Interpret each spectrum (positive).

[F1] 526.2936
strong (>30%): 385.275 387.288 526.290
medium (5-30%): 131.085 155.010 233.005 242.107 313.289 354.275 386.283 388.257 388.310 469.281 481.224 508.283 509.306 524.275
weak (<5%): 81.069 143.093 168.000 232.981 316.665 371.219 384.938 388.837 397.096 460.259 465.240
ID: [M+H]+ of LPE 22:6, C27H44NO7P (rule-based lipid annotation). Eluted at 253 s.
Fragment ions: 526.290 C27H45NO7P+ precursor | 508.283 C27H43NO6P+ loss of H2O | 465.240 C25H38O6P+ loss of C2H7NO | 460.259 C26H39NO4P+ loss of CH6O3 | 388.257 C20H39NO4P+ | 387.288 C25H39O3+ | 386.283 C21H41NO3P+ | 313.289 C23H37+ | 155.010 C3H8O5P+ | 131.085 C10H11+ | 81.069 C6H9+

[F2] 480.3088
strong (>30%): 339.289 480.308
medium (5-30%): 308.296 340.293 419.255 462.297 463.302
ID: lysophosphatidylethanolamine; LPE 18:1; C23H46NO7P; [M+H]+. Eluted at 274 s.
Fragment ions: 480.308 C23H47NO7P+ precursor | 462.297 C23H45NO6P+ loss of H2O | 419.255 C21H40O6P+ loss of C2H7NO | 339.289 C21H39O3+

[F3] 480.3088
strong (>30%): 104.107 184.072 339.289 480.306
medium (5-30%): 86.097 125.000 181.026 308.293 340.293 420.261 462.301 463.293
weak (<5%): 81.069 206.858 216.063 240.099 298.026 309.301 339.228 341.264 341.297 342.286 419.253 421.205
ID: The ion is C23H47NO7P+. Likely class: Glycerophospholipids. Eluted at 279 s.
Fragment ions: 480.306 C23H47NO7P+ precursor | 419.253 C21H40O6P+ loss of C2H7NO | 339.289 C21H39O3+ | 339.228 C16H36O5P+ | 308.293 C20H38NO+ | 240.099 C8H19NO5P+ | 184.072 C5H15NO4P+ | 181.026 C5H10O5P+ | 125.000 C2H6O4P+ | 104.107 C5H14NO+ | 86.097 C5H12N+ | 81.069 C6H9+

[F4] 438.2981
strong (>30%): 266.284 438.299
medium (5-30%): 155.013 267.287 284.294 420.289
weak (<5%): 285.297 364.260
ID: C21H44NO6P, [M+H]+: LPE O-16:1 or an isomer (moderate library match). Belongs to ether lysophosphatidylethanolamine. Eluted at 276 s.
Fragment ions: 438.299 C21H45NO6P+ precursor | 364.260 C18H39NO4P+ loss of C3H6O2 | 284.294 C18H38NO+ | 266.284 C18H36N+

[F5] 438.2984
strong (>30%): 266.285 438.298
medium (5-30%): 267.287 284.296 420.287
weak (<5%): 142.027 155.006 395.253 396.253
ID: Ion C21H45NO6P+, likely [M+H]+ of C21H44NO6P; structure open. Likely class: Glycerophospholipids. Eluted at 278 s.
Fragment ions: 438.298 C21H45NO6P+ precursor | 420.287 C21H43NO5P+ loss of H2O | 395.253 C19H40O6P+ loss of C2H5N | 266.285 C18H36N+

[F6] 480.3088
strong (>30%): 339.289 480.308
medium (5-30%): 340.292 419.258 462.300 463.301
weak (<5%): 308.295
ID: LPE 18:1, C23H46NO7P, [M+H]+; lysophosphatidylethanolamine by its class-specific fragments. Eluted at 276 s.
Fragment ions: 480.308 C23H47NO7P+ precursor | 339.289 C21H39O3+ | 308.295 C20H38NO+

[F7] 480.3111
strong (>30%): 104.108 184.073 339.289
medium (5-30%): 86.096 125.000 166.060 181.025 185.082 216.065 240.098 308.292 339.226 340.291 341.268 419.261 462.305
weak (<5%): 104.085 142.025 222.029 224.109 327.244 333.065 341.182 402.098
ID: The ion is C23H47NO7P+. Likely class: Glycerophospholipids. Eluted at 280 s.
Fragment ions: 341.268 C20H37O4+ | 339.289 C21H39O3+ | 339.226 C16H36O5P+ | 308.292 C20H38NO+ | 240.098 C8H19NO5P+ | 184.073 C5H15NO4P+ | 181.025 C5H10O5P+ | 125.000 C2H6O4P+ | 104.108 C5H14NO+ | 86.096 C5H12N+

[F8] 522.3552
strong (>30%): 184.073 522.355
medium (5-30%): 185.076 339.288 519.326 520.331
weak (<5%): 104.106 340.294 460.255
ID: Level 3: LPC 18:1 | C26H52NO7P | [M+H]+. The chain is known only by its carbons and double bonds. Eluted at 269 s.
Fragment ions: 522.355 C26H53NO7P+ precursor | 339.288 C21H39O3+ | 184.073 C5H15NO4P+

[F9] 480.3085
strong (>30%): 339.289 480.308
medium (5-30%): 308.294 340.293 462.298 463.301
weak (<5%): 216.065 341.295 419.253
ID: LPE 18:1, C23H46NO7P, [M+H]+; lysophosphatidylethanolamine by its class-specific fragments. The chain is known only by its carbons and double bonds. Eluted at 275 s.
Fragment ions: 480.308 C23H47NO7P+ precursor | 462.298 C23H45NO6P+ loss of H2O | 419.253 C21H40O6P+ loss of C2H7NO | 339.289 C21H39O3+ | 308.294 C20H38NO+

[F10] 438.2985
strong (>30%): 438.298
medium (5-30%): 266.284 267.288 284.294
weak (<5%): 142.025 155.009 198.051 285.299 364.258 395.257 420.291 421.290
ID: Level 3: C21H44NO6P | [M+H]+ | LPE O-16:1 or isomer. Compound class: ether lysophosphatidylethanolamine. Eluted at 277 s.
Fragment ions: 438.298 C21H45NO6P+ precursor | 364.258 C18H39NO4P+ loss of C3H6O2 | 284.294 C18H38NO+ | 266.284 C18H36N+ | 198.051 C5H13NO5P+ | 155.009 C3H8O5P+ | 142.025 C2H9NO4P+

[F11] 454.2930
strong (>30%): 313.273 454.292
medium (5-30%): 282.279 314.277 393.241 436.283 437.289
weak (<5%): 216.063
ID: lysophosphatidylethanolamine; LPE 16:0; C21H44NO7P; [M+H]+. Eluted at 262 s.
Fragment ions: 454.292 C21H45NO7P+ precursor | 436.283 C21H43NO6P+ loss of H2O | 393.241 C19H38O6P+ loss of C2H7NO | 313.273 C19H37O3+ | 282.279 C18H36NO+

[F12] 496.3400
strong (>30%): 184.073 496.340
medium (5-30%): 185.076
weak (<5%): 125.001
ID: The ion is C24H51NO7P+. Likely class: Glycerophospholipids. Eluted at 255 s.
Fragment ions: 496.340 C24H51NO7P+ precursor | 184.073 C5H15NO4P+

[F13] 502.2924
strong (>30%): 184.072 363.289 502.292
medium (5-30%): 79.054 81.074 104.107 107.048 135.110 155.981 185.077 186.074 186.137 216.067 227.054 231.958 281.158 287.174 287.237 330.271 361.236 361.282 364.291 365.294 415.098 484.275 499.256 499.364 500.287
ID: Lipid: LPC 17:4 (C25H44NO7P, [M+H]+). Eluted at 256 s.
Fragment ions: 363.289 C23H39O3+ | 361.236 C22H33O4+ | 287.237 C20H31O+ | 184.072 C5H15NO4P+ | 107.048 C7H7O+ | 104.107 C5H14NO+ | 79.054 C6H7+

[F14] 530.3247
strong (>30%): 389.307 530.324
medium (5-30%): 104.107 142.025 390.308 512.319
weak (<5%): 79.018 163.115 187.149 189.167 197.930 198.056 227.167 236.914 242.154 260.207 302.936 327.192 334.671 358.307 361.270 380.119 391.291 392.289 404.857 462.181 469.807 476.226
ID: Lipid: LPE 22:4 (C27H48NO7P, [M+H]+). Eluted at 285 s.
Fragment ions: 530.324 C27H49NO7P+ precursor | 392.289 C20H43NO4P+ | 361.270 C23H37O3+ | 327.192 C14H32O6P+ | 242.154 C16H20NO+ | 142.025 C2H9NO4P+ | 79.018 C5H3O+

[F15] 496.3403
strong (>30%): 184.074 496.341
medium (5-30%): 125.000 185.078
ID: The ion is C24H51NO7P+. Likely class: Glycerophospholipids. Eluted at 253 s.
Fragment ions: 496.341 C24H51NO7P+ precursor | 184.074 C5H15NO4P+ | 125.000 C2H6O4P+

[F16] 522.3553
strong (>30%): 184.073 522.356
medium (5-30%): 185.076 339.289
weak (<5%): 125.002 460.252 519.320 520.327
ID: [M+H]+ of LPC 18:1, C26H52NO7P (rule-based lipid annotation). Eluted at 271 s.
Fragment ions: 522.356 C26H53NO7P+ precursor | 339.289 C21H39O3+ | 184.073 C5H15NO4P+

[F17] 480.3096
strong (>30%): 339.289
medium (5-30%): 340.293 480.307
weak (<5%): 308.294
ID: lysophosphatidylethanolamine; LPE 18:1; C23H46NO7P; [M+H]+. Eluted at 266 s.
Fragment ions: 480.307 C23H47NO7P+ precursor | 339.289 C21H39O3+

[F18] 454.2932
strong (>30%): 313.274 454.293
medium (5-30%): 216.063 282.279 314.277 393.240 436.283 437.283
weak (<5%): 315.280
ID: [M+H]+ of LPE 16:0, C21H44NO7P (rule-based lipid annotation). Eluted at 260 s.
Fragment ions: 454.293 C21H45NO7P+ precursor | 436.283 C21H43NO6P+ loss of H2O | 393.240 C19H38O6P+ loss of C2H7NO | 313.274 C19H37O3+ | 282.279 C18H36NO+ | 216.063 C5H15NO6P+

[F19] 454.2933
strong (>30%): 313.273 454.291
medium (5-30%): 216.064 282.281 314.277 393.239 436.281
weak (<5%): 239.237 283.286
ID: lysophosphatidylethanolamine; LPE 16:0; C21H44NO7P; [M+H]+. Eluted at 263 s.
Fragment ions: 454.291 C21H45NO7P+ precursor | 436.281 C21H43NO6P+ loss of H2O | 393.239 C19H38O6P+ loss of C2H7NO | 313.273 C19H37O3+

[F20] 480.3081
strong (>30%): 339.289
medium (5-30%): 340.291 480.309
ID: Lipid: LPE 18:1 (C23H46NO7P, [M+H]+). Eluted at 268 s.
Fragment ions: 480.309 C23H47NO7P+ precursor | 339.289 C21H39O3+

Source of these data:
Species: Mus musculus
Mass spectrometer: Bruker impact HD (Q-TOF)
Sample: time: embryonic day 15.5
Study: Maternal and fetal metabolites during MIA (mosue) E15.5
MassIVE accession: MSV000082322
